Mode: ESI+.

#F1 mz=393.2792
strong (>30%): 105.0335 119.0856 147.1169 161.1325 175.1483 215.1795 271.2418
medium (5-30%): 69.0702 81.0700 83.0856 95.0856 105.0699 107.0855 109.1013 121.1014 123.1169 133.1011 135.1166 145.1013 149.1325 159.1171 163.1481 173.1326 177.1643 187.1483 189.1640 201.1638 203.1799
Tentative composition C27H37O2+. Estimated probability 0.56. It comes off at 4.5 min.
Peak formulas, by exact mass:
- 271.2418 C20H31+
- 215.1795 C16H23+
- 203.1799 C15H23+
- 201.1638 C15H21+
- 189.1640 C14H21+
- 187.1483 C14H19+
- 177.1643 C13H21+
- 175.1483 C13H19+
- 173.1326 C13H17+
- 163.1481 C12H19+
- 161.1325 C12H17+
- 159.1171 C12H15+
- 149.1325 C11H17+
- 147.1169 C11H15+
- 145.1013 C11H13+
- 135.1166 C10H15+
- 133.1011 C10H13+
- 123.1169 C9H15+
- 121.1014 C9H13+
- 119.0856 C9H11+
- 109.1013 C8H13+
- 107.0855 C8H11+
- 105.0699 C8H9+
- 105.0335 C7H5O+
- 95.0856 C7H11+
- 83.0856 C6H11+
- 81.0700 C6H9+
- 69.0702 C5H9+

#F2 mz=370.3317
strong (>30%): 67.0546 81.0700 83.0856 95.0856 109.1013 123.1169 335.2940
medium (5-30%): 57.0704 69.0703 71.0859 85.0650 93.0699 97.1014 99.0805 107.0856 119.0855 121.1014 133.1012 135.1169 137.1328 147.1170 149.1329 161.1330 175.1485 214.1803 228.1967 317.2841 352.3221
Likely formula C22H43NO3 ([M+H]+, ion C22H44NO3+). Estimated probability 0.81. It comes off at 4.5 min.
Peak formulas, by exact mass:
- 352.3221 C22H42NO2+
- 335.2940 C22H39O2+
- 317.2841 C22H37O+
- 228.1967 C13H26NO2+
- 214.1803 C12H24NO2+
- 175.1485 C13H19+
- 161.1330 C12H17+
- 149.1329 C11H17+
- 147.1170 C11H15+
- 137.1328 C10H17+
- 135.1169 C10H15+
- 133.1012 C10H13+
- 123.1169 C9H15+
- 121.1014 C9H13+
- 119.0855 C9H11+
- 109.1013 C8H13+
- 107.0856 C8H11+
- 99.0805 C6H11O+
- 97.1014 C7H13+
- 95.0856 C7H11+
- 93.0699 C7H9+
- 85.0650 C5H9O+
- 83.0856 C6H11+
- 81.0700 C6H9+
- 71.0859 C5H11+
- 69.0703 C5H9+
- 67.0546 C5H7+
- 57.0704 C4H9+

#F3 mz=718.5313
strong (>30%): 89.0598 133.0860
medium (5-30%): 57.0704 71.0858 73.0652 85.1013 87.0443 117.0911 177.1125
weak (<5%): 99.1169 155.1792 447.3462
Likely formula C35H72O13 ([M+NH4]+, ion C35H76NO13+). Class: Organooxygen compounds. Estimated probability 0.99. It comes off at 4.6 min.
Structure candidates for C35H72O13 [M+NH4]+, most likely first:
- CCCCCCCCCCCOCCOCCOCCOCCOCCOCCOCCOCCOCCOCCOCCOCCO (48%)
- none of these (52%)
Peak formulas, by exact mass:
- 177.1125 C8H17O4+
- 155.1792 C11H23+
- 133.0860 C6H13O3+
- 117.0911 C6H13O2+
- 89.0598 C4H9O2+
- 87.0443 C4H7O2+
- 85.1013 C6H13+
- 73.0652 C4H9O+
- 71.0858 C5H11+
- 57.0704 C4H9+

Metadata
Source given for the study: environmental samples
Acquired on: Q Exactive
Preparation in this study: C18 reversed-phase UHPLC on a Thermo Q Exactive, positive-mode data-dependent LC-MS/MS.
Run details: method: C18 reversed-phase UHPLC, Q Exactive, positive mode
Title: EMP 500 Metabolomics
